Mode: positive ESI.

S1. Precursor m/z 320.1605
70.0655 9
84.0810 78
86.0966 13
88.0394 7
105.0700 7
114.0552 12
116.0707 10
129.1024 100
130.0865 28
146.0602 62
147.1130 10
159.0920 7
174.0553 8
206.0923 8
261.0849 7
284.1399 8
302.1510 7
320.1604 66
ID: Ion C16H22N3O4+, likely [M+H]+ of C16H21N3O4; structure open. (p = 0.88). Retention time: 49 s.
Structure candidates for C16H21N3O4 [M+H]+, most likely first: NCCCCC(NC(=O)Cc1c[nH]c2ccc(O)cc12)C(=O)O (in silico) 12%; NCCCC(NC(Cc1c[nH]c2ccccc12)C(=O)O)C(=O)O 4%; something else 84%
Annotated peaks: 320.1604 = C16H22N3O4+ precursor; 302.1510 = C16H20N3O3+; 284.1399 = C16H18N3O2+; 206.0923 = C10H12N3O2+; 174.0553 = C10H8NO2+; 159.0920 = C10H11N2+; 147.1130 = C6H15N2O2+; 146.0602 = C9H8NO+; 130.0865 = C6H12NO2+; 129.1024 = C6H13N2O+; 116.0707 = C5H10NO2+; 114.0552 = C5H8NO2+; 105.0700 = C8H9+; 88.0394 = C3H6NO2+; 86.0966 = C5H12N+; 84.0810 = C5H10N+; 70.0655 = C4H8N+

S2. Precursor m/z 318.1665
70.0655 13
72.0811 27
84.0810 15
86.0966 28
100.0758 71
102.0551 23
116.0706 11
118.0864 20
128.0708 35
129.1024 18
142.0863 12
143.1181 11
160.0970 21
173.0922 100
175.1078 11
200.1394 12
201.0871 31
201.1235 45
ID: Ion C13H24N3O6+, likely [M+H]+ of C13H23N3O6; structure open. (p = 0.99). Retention time: 34 s.
Annotated peaks: 201.1235 = C9H17N2O3+; 201.0871 = C8H13N2O4+; 200.1394 = C9H18N3O2+; 175.1078 = C7H15N2O3+; 173.0922 = C7H13N2O3+; 160.0970 = C7H14NO3+; 143.1181 = C7H15N2O+; 142.0863 = C7H12NO2+; 129.1024 = C6H13N2O+; 128.0708 = C6H10NO2+; 118.0864 = C5H12NO2+; 116.0706 = C5H10NO2+; 102.0551 = C4H8NO2+; 100.0758 = C5H10NO+; 86.0966 = C5H12N+; 84.0810 = C5H10N+; 72.0811 = C4H10N+; 70.0655 = C4H8N+

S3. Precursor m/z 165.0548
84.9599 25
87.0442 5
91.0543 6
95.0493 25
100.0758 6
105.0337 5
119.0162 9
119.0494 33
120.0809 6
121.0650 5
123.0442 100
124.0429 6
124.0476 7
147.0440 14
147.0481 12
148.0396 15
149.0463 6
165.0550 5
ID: Composition C9H9O3+; not identified further. (p = 1.00). Retention time: 22 s.
Annotated peaks: 165.0550 = C9H9O3+ precursor; 147.0440 = C9H7O2+; 123.0442 = C7H7O2+; 121.0650 = C8H9O+; 119.0494 = C8H7O+; 105.0337 = C7H5O+; 95.0493 = C6H7O+; 91.0543 = C7H7+

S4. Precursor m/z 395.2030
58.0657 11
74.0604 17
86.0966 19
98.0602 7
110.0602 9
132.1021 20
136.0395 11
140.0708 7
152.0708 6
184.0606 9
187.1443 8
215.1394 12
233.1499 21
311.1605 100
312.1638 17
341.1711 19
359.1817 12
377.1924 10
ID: Ion C16H31N2O9+, likely [M+H]+ of C16H30N2O9; structure open. Likely class: Carboxylic acids and derivatives. (p = 0.87). Retention time: 32 s.
Annotated peaks: 377.1924 = C16H29N2O8+; 359.1817 = C16H27N2O7+; 341.1711 = C16H25N2O6+; 311.1605 = C15H23N2O5+; 233.1499 = C10H21N2O4+; 215.1394 = C10H19N2O3+; 187.1443 = C9H19N2O2+; 184.0606 = C8H10NO4+; 152.0708 = C8H10NO2+; 140.0708 = C7H10NO2+; 136.0395 = C7H6NO2+; 132.1021 = C6H14NO2+; 110.0602 = C6H8NO+; 98.0602 = C5H8NO+; 86.0966 = C5H12N+; 74.0604 = C3H8NO+; 58.0657 = C3H8N+

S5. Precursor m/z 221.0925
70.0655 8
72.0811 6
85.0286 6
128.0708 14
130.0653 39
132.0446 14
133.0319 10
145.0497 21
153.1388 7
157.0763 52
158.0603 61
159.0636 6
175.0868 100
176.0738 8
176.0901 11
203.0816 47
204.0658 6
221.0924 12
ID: Ion C11H13N2O3+, likely [M+H]+ of C11H12N2O3; structure open. (p = 0.97). Retention time: 25 s.
Structure candidates for C11H12N2O3 [M+H]+, most likely first: Oxindolylalanine, NC(CC1C(=O)Nc2ccccc21)C(=O)O 33%; O=C(O)C1CC2(O)c3ccccc3NC2N1 12%; O=CC1CC2(O)c3ccccc3NC2(O)N1 5%; something else 50%
Annotated peaks: 221.0924 = C11H13N2O3+ precursor; 204.0658 = C11H10NO3+; 203.0816 = C11H11N2O2+; 175.0868 = C10H11N2O+; 158.0603 = C10H8NO+; 157.0763 = C10H9N2+; 132.0446 = C8H6NO+; 130.0653 = C9H8N+; 128.0708 = C6H10NO2+; 85.0286 = C4H5O2+; 70.0655 = C4H8N+

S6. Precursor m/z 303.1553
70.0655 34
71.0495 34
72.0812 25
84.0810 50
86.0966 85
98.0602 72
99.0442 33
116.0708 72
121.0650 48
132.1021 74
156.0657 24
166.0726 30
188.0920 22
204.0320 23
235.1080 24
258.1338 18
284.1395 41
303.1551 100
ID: Best ion formula, uncertain: C13H23N2O6+. (p = 0.69). Retention time: 21 s.
Annotated peaks: 303.1551 = C13H23N2O6+ precursor; 258.1338 = C12H20NO5+; 235.1080 = C12H15N2O3+; 188.0920 = C8H14NO4+; 156.0657 = C7H10NO3+; 132.1021 = C6H14NO2+; 121.0650 = C8H9O+; 116.0708 = C5H10NO2+; 99.0442 = C5H7O2+; 98.0602 = C5H8NO+; 86.0966 = C5H12N+; 84.0810 = C5H10N+; 72.0812 = C4H10N+; 71.0495 = C4H7O+; 70.0655 = C4H8N+

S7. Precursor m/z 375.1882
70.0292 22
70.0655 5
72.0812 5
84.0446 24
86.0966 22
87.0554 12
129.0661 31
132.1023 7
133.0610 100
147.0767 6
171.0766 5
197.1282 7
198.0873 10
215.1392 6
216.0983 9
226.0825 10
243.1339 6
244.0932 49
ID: Ion C15H27N4O7+, likely [M+H]+ of C15H26N4O7; structure open. (p = 0.99). Retention time: 50 s.
Annotated peaks: 244.0932 = C9H14N3O5+; 243.1339 = C11H19N2O4+; 226.0825 = C9H12N3O4+; 216.0983 = C8H14N3O4+; 215.1392 = C10H19N2O3+; 198.0873 = C8H12N3O3+; 197.1282 = C10H17N2O2+; 171.0766 = C7H11N2O3+; 147.0767 = C5H11N2O3+; 133.0610 = C4H9N2O3+; 132.1023 = C6H14NO2+; 129.0661 = C5H9N2O2+; 87.0554 = C3H7N2O+; 86.0966 = C5H12N+; 84.0446 = C4H6NO+; 72.0812 = C4H10N+; 70.0655 = C4H8N+; 70.0292 = C3H4NO+

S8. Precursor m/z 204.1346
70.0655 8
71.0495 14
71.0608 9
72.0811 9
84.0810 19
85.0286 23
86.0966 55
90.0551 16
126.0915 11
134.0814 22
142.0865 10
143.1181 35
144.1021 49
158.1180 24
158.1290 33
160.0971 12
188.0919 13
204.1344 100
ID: Best ion formula, uncertain: C8H18N3O3+. (p = 0.82). Retention time: 21 s.
Annotated peaks: 204.1344 = C8H18N3O3+ precursor; 160.0971 = C7H14NO3+; 158.1290 = C7H16N3O+; 144.1021 = C7H14NO2+; 143.1181 = C7H15N2O+; 142.0865 = C7H12NO2+; 134.0814 = C5H12NO3+; 126.0915 = C7H12NO+; 90.0551 = C3H8NO2+; 86.0966 = C5H12N+; 85.0286 = C4H5O2+; 84.0810 = C5H10N+; 72.0811 = C4H10N+; 71.0608 = C3H7N2+; 71.0495 = C4H7O+; 70.0655 = C4H8N+

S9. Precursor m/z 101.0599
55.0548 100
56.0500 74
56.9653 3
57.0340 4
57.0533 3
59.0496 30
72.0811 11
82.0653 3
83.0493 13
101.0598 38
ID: Ion C5H9O2+, likely [M+H]+ of C5H8O2; structure open. (p = 0.98). Retention time: 15 s.
Structure candidates for C5H8O2 [M+H]+, most likely first: 5-valerolactone, O=C1CCCCO1 25%; 4-pentenoic acid, C=CCCC(=O)O 5%; Gamma-Valerolactone, CC1CCC(=O)O1 5%; Glutaraldehyde, O=CCCCC=O 3%; something else 62%
Annotated peaks: 101.0598 = C5H9O2+ precursor; 83.0493 = C5H7O+; 59.0496 = C3H7O+; 55.0548 = C4H7+

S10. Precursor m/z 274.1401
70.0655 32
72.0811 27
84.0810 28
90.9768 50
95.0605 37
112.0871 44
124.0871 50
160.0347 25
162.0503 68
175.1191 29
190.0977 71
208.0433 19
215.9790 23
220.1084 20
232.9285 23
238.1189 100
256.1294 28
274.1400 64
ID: Ion C11H20N3O5+, likely [M+H]+ of C11H19N3O5; structure open. (p = 0.93). Retention time: 14 s.
Annotated peaks: 274.1400 = C11H20N3O5+ precursor; 256.1294 = C11H18N3O4+; 238.1189 = C11H16N3O3+; 220.1084 = C11H14N3O2+; 190.0977 = C10H12N3O+; 162.0503 = C4H8N3O4+; 160.0347 = C4H6N3O4+; 124.0871 = C6H10N3+; 112.0871 = C5H10N3+; 95.0605 = C5H7N2+; 84.0810 = C5H10N+; 72.0811 = C4H10N+; 70.0655 = C4H8N+

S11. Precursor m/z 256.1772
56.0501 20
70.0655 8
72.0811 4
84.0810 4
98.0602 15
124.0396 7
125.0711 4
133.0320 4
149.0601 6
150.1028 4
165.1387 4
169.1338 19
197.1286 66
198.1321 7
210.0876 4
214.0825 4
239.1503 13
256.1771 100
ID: Ion C11H22N5O2+, likely [M+H]+ of C11H21N5O2; structure open. Likely class: Carboxylic acids and derivatives. (p = 0.76). Retention time: 26 s.
Structure candidates for C11H21N5O2 [M+H]+, most likely first: CC(C)C1NC(=O)C(CCCNC(=N)N)NC1=O (in silico) 12%; something else 88%
Annotated peaks: 256.1771 = C11H22N5O2+ precursor; 239.1503 = C11H19N4O2+; 197.1286 = C10H17N2O2+; 169.1338 = C9H17N2O+; 165.1387 = C10H17N2+; 150.1028 = C8H12N3+; 125.0711 = C6H9N2O+; 124.0396 = C6H6NO2+; 98.0602 = C5H8NO+; 84.0810 = C5H10N+; 72.0811 = C4H10N+; 70.0655 = C4H8N+; 56.0501 = C3H6N+

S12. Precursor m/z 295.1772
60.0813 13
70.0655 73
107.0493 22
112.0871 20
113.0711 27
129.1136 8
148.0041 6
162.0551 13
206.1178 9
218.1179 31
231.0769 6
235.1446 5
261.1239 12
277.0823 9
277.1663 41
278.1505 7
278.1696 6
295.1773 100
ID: Best ion formula, uncertain: C14H23N4O3+. (p = 0.72). Retention time: 47 s.
Annotated peaks: 295.1773 = C14H23N4O3+ precursor; 278.1505 = C14H20N3O3+; 277.1663 = C14H21N4O2+; 235.1446 = C13H19N2O2+; 218.1179 = C13H16NO2+; 206.1178 = C12H16NO2+; 162.0551 = C9H8NO2+; 129.1136 = C5H13N4+; 113.0711 = C5H9N2O+; 112.0871 = C5H10N3+; 107.0493 = C7H7O+; 70.0655 = C4H8N+; 60.0813 = C3H10N+

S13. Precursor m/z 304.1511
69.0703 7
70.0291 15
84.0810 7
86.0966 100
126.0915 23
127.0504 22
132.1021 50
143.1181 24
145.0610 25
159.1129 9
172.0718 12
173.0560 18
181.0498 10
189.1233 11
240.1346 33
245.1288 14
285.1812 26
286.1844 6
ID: Ion C12H22N3O6+, likely [M+H]+ of C12H21N3O6; structure open. (p = 0.94). Retention time: 48 s.
Structure candidates for C12H21N3O6 [M+H]+, most likely first: Asp-Gly-Leu, CC(C)CC(NC(=O)CNC(=O)C(N)CC(=O)O)C(=O)O 16%; Asp-Gly-Ile, CCC(C)C(NC(=O)CNC(=O)C(N)CC(=O)O)C(=O)O 9%; something else 75%
Annotated peaks: 240.1346 = C11H18N3O3+; 189.1233 = C8H17N2O3+; 181.0498 = C9H9O4+; 173.0560 = C6H9N2O4+; 172.0718 = C6H10N3O3+; 159.1129 = C7H15N2O2+; 145.0610 = C5H9N2O3+; 143.1181 = C7H15N2O+; 132.1021 = C6H14NO2+; 127.0504 = C5H7N2O2+; 126.0915 = C7H12NO+; 86.0966 = C5H12N+; 84.0810 = C5H10N+; 70.0291 = C3H4NO+; 69.0703 = C5H9+

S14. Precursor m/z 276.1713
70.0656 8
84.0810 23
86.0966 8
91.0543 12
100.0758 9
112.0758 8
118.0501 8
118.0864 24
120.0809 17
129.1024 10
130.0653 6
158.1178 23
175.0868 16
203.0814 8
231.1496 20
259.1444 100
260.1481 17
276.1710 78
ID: Composition C15H22N3O2+; not identified further. Likely class: Carboxylic acids and derivatives. (p = 1.00). Retention time: 39 s.
Structure candidates for C15H21N3O2 [M+H]+, most likely first: 3-(4-aminobutyl)-6-benzylpiperazine-2,5-dione, NCCCCC1NC(=O)C(Cc2ccccc2)NC1=O 41%; something else 59%
Annotated peaks: 276.1710 = C15H22N3O2+ precursor; 259.1444 = C15H19N2O2+; 231.1496 = C14H19N2O+; 203.0814 = C11H11N2O2+; 175.0868 = C10H11N2O+; 158.1178 = C8H16NO2+; 130.0653 = C9H8N+; 129.1024 = C6H13N2O+; 120.0809 = C8H10N+; 118.0864 = C5H12NO2+; 112.0758 = C6H10NO+; 100.0758 = C5H10NO+; 91.0543 = C7H7+; 86.0966 = C5H12N+; 84.0810 = C5H10N+; 70.0656 = C4H8N+

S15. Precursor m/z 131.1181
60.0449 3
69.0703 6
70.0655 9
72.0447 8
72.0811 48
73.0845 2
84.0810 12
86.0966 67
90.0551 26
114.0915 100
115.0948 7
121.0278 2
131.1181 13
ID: Level 2: N-acetylputrescine | C6H14N2O | [M+H]+ | CC(=O)NCCCCN. Compound class: Organic acids and derivatives / Carboximidic acids and derivatives. Retention time: 16 s.
Annotated peaks: 131.1181 = C6H15N2O+ precursor; 114.0915 = C6H12NO+; 86.0966 = C5H12N+; 84.0810 = C5H10N+; 72.0811 = C4H10N+ (*CCCCN); 72.0447 = C3H6NO+; 60.0449 = C2H6NO+

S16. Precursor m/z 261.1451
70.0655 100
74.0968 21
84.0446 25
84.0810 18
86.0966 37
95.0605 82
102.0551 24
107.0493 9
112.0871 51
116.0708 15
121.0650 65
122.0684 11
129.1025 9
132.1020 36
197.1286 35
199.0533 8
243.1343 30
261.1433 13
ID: Ion C11H21N2O5+, likely [M+H]+ of C11H20N2O5; structure open. Likely class: Carboxylic acids and derivatives. (p = 0.99). Retention time: 43 s.
Structure candidates for C11H20N2O5 [M+H]+, most likely first: Glu-Leu, CC(C)CC(NC(=O)C(N)CCC(=O)O)C(=O)O 11%; something else 89%
Annotated peaks: 261.1433 = C11H21N2O5+ precursor; 243.1343 = C11H19N2O4+; 197.1286 = C10H17N2O2+; 132.1020 = C6H14NO2+; 129.1025 = C6H13N2O+; 121.0650 = C8H9O+; 116.0708 = C5H10NO2+; 107.0493 = C7H7O+; 102.0551 = C4H8NO2+; 95.0605 = C5H7N2+; 86.0966 = C5H12N+; 84.0810 = C5H10N+; 84.0446 = C4H6NO+; 74.0968 = C4H12N+; 70.0655 = C4H8N+

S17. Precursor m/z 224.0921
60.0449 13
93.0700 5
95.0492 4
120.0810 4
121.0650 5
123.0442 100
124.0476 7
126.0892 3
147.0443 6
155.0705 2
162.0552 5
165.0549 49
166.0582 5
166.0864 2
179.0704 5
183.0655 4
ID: Ion C11H14NO4+, likely [M+H]+ of C11H13NO4; structure open. (p = 0.98). Retention time: 40 s.
Structure candidates for C11H13NO4 [M+H]+, most likely first: 3-acetamido-3-(4-hydroxyphenyl)propanoic acid, CC(=O)NC(CC(=O)O)c1ccc(O)cc1 (in silico) 12%; something else 88%
Annotated peaks: 183.0655 = C9H11O4+; 179.0704 = C10H11O3+; 165.0549 = C9H9O3+; 162.0552 = C9H8NO2+; 147.0443 = C9H7O2+; 123.0442 = C7H7O2+; 121.0650 = C8H9O+; 120.0810 = C8H10N+; 93.0700 = C7H9+; 60.0449 = C2H6NO+

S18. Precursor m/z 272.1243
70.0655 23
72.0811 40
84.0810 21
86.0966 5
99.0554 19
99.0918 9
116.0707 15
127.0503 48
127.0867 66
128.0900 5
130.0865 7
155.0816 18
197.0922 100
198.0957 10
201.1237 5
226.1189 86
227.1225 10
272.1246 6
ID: Ion C11H18N3O5+, likely [M+H]+ of C11H17N3O5; structure open. (p = 0.75). Retention time: 29 s.
Structure candidates for C11H17N3O5 [M+H]+, most likely first: CC(C)C1N=C(O)C(CC(=O)NCC(=O)O)N=C1O (in silico) 17%; something else 83%
Annotated peaks: 272.1246 = C11H18N3O5+ precursor; 226.1189 = C10H16N3O3+; 201.1237 = C9H17N2O3+; 197.0922 = C9H13N2O3+; 155.0816 = C7H11N2O2+; 130.0865 = C6H12NO2+; 127.0867 = C6H11N2O+; 127.0503 = C5H7N2O2+; 116.0707 = C5H10NO2+; 99.0918 = C5H11N2+; 99.0554 = C4H7N2O+; 86.0966 = C5H12N+; 84.0810 = C5H10N+; 72.0811 = C4H10N+; 70.0655 = C4H8N+

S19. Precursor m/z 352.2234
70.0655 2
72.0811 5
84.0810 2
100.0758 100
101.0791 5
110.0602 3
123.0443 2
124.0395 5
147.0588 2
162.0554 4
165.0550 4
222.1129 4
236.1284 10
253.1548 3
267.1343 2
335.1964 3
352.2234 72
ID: Ion C18H30N3O4+, likely [M+H]+ of C18H29N3O4; structure open. Likely class: Phenols. (p = 0.92). Retention time: 44 s.
Structure candidates for C18H29N3O4 [M+H]+, most likely first: CC(=O)NCCCNCCCCNC(=O)CCc1ccc(O)c(O)c1 (in silico) 19%; something else 81%
Annotated peaks: 352.2234 = C18H30N3O4+ precursor; 236.1284 = C13H18NO3+; 124.0395 = C6H6NO2+; 100.0758 = C5H10NO+; 72.0811 = C4H10N+

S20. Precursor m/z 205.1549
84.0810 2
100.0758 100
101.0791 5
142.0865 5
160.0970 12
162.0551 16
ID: Composition C9H21N2O3+; not identified further. (p = 0.98). Retention time: 34 s.
Annotated peaks: 160.0970 = C7H14NO3+; 142.0865 = C7H12NO2+; 100.0758 = C5H10NO+

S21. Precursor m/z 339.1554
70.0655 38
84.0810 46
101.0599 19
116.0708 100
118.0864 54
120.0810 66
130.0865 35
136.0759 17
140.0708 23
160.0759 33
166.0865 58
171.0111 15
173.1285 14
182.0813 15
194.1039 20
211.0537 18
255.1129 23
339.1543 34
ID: Ion C16H23N2O6+, likely [M+H]+ of C16H22N2O6; structure open. (p = 0.79). Retention time: 30 s.
Annotated peaks: 339.1543 = C16H23N2O6+ precursor; 255.1129 = C15H15N2O2+; 182.0813 = C9H12NO3+; 173.1285 = C8H17N2O2+; 166.0865 = C9H12NO2+; 160.0759 = C10H10NO+; 140.0708 = C7H10NO2+; 136.0759 = C8H10NO+; 130.0865 = C6H12NO2+; 120.0810 = C8H10N+; 118.0864 = C5H12NO2+; 116.0708 = C5H10NO2+; 101.0599 = C5H9O2+; 84.0810 = C5H10N+; 70.0655 = C4H8N+

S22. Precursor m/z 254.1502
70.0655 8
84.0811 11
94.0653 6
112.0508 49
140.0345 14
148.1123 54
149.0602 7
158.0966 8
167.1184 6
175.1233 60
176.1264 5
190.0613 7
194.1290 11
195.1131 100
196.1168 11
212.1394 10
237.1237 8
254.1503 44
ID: Best ion formula, uncertain: C12H20N3O3+. (p = 0.72). Retention time: 47 s.
Annotated peaks: 254.1503 = C12H20N3O3+ precursor; 237.1237 = C12H17N2O3+; 212.1394 = C10H18N3O2+; 195.1131 = C10H15N2O2+; 194.1290 = C10H16N3O+; 175.1233 = C11H15N2+; 167.1184 = C9H15N2O+; 158.0966 = C11H12N+; 149.0602 = C9H9O2+; 148.1123 = C10H14N+; 140.0345 = C6H6NO3+; 112.0508 = C4H6N3O+; 94.0653 = C6H8N+; 84.0811 = C5H10N+; 70.0655 = C4H8N+

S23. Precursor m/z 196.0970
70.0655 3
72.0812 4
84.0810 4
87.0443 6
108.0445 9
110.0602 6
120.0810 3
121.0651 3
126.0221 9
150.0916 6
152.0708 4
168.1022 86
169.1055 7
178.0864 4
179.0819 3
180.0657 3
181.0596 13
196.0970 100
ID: Ion C10H14NO3+, likely [M+H]+ of C10H13NO3; structure open. (p = 0.73). Retention time: 27 s.
Annotated peaks: 196.0970 = C10H14NO3+ precursor; 178.0864 = C10H12NO2+; 168.1022 = C9H14NO2+; 152.0708 = C8H10NO2+; 150.0916 = C9H12NO+; 110.0602 = C6H8NO+; 108.0445 = C6H6NO+; 87.0443 = C4H7O2+; 84.0810 = C5H10N+; 72.0812 = C4H10N+

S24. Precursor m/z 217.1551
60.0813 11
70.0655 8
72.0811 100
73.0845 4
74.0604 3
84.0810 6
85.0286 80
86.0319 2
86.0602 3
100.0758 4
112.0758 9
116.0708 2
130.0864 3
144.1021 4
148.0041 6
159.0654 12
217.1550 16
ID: Ion C10H21N2O3+, likely [M+H]+ of C10H20N2O3; structure open. Likely class: Carboxylic acids and derivatives. (p = 0.91). Retention time: 23 s.
Structure candidates for C10H20N2O3 [M+H]+, most likely first: Valylvaline, CC(C)C(N)C(=O)NC(C(=O)O)C(C)C 21%; 2-(2-aminopentanoylamino)-3-methylbutanoic acid, CCCC(N)C(=O)NC(C(=O)O)C(C)C 3%; something else 76%
Annotated peaks: 217.1550 = C10H21N2O3+ precursor; 112.0758 = C6H10NO+; 85.0286 = C4H5O2+; 84.0810 = C5H10N+; 72.0811 = C4H10N+; 70.0655 = C4H8N+; 60.0813 = C3H10N+

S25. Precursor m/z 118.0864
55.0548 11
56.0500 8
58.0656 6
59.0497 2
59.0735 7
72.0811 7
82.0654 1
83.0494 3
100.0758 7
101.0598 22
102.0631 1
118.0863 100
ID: Composition C5H12NO2+; not identified further. Likely class: Fatty Acyls. Possibly formed in the source. (p = 1.00). Retention time: 34 s.
Annotated peaks: 118.0863 = C5H12NO2+ precursor; 101.0598 = C5H9O2+; 100.0758 = C5H10NO+; 83.0494 = C5H7O+; 82.0654 = C5H8N+; 72.0811 = C4H10N+; 59.0497 = C3H7O+; 58.0656 = C3H8N+; 56.0500 = C3H6N+; 55.0548 = C4H7+

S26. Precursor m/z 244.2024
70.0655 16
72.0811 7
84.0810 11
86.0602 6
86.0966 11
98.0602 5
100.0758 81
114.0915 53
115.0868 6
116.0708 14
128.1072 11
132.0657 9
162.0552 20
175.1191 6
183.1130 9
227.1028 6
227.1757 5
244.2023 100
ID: Composition C12H26N3O2+; not identified further. Likely class: Carboxylic acids and derivatives. (p = 1.00). Retention time: 24 s.
Annotated peaks: 244.2023 = C12H26N3O2+ precursor; 227.1757 = C12H23N2O2+; 128.1072 = C7H14NO+; 116.0708 = C5H10NO2+; 115.0868 = C5H11N2O+; 114.0915 = C6H12NO+; 100.0758 = C5H10NO+; 98.0602 = C5H8NO+; 86.0966 = C5H12N+; 86.0602 = C4H8NO+; 84.0810 = C5H10N+; 72.0811 = C4H10N+; 70.0655 = C4H8N+

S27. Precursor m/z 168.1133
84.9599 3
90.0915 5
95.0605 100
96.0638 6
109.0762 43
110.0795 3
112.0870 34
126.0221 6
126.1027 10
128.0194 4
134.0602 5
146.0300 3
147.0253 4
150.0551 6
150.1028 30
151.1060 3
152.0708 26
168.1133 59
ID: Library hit: CCC(=O)NCCc1c[nH]cn1; C8H13N3O; [M+H]+. Retention time: 18 s.
Annotated peaks: 168.1133 = C8H14N3O+ precursor; 150.1028 = C8H12N3+; 126.1027 = C6H12N3+; 112.0870 = C5H10N3+ (*NCCc1c[nH]cn1); 109.0762 = C6H9N2+; 95.0605 = C5H7N2+ (*CCc1c[nH]cn1)

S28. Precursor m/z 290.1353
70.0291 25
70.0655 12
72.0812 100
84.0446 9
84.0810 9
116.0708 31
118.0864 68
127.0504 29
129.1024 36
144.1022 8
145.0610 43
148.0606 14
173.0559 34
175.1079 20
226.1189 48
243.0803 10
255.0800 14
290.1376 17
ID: Ion C11H20N3O6+, likely [M+H]+ of C11H19N3O6; structure open. (p = 0.98). Retention time: 26 s.
Structure candidates for C11H19N3O6 [M+H]+, most likely first: Asp-Gly-Val, CC(C)C(NC(=O)CNC(=O)C(N)CC(=O)O)C(=O)O 14%; CC(C)C(NC(=O)CNC(=O)CC(N)C(=O)O)C(=O)O (in silico) 4%; something else 82%
Annotated peaks: 290.1376 = C11H20N3O6+ precursor; 226.1189 = C10H16N3O3+; 175.1079 = C7H15N2O3+; 173.0559 = C6H9N2O4+; 148.0606 = C5H10NO4+; 145.0610 = C5H9N2O3+; 144.1022 = C7H14NO2+; 129.1024 = C6H13N2O+; 127.0504 = C5H7N2O2+; 118.0864 = C5H12NO2+; 116.0708 = C5H10NO2+; 84.0810 = C5H10N+; 84.0446 = C4H6NO+; 72.0812 = C4H10N+; 70.0655 = C4H8N+; 70.0291 = C3H4NO+

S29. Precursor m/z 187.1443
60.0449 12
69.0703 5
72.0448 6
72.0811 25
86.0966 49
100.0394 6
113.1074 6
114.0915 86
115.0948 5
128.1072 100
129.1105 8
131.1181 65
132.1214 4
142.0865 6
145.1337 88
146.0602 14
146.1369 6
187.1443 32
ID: Ion C9H19N2O2+, likely [M+H]+ of C9H18N2O2; structure open. Likely class: Carboxylic acids and derivatives. (p = 0.97). Retention time: 42 s.
Structure candidates for C9H18N2O2 [M+H]+, most likely first: N-(4-acetamidobutyl)propanamide, CCC(=O)NCCCCNC(C)=O (in silico) 23%; something else 77%
Annotated peaks: 187.1443 = C9H19N2O2+ precursor; 145.1337 = C7H17N2O+; 142.0865 = C7H12NO2+; 131.1181 = C6H15N2O+; 128.1072 = C7H14NO+; 114.0915 = C6H12NO+; 113.1074 = C6H13N2+; 100.0394 = C4H6NO2+; 86.0966 = C5H12N+; 72.0811 = C4H10N+; 72.0448 = C3H6NO+; 69.0703 = C5H9+; 60.0449 = C2H6NO+

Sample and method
Source: Mus musculus
MS platform: Q Exactive
This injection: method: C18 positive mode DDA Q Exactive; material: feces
Study: Maternal Infant Mouse Antibiotics
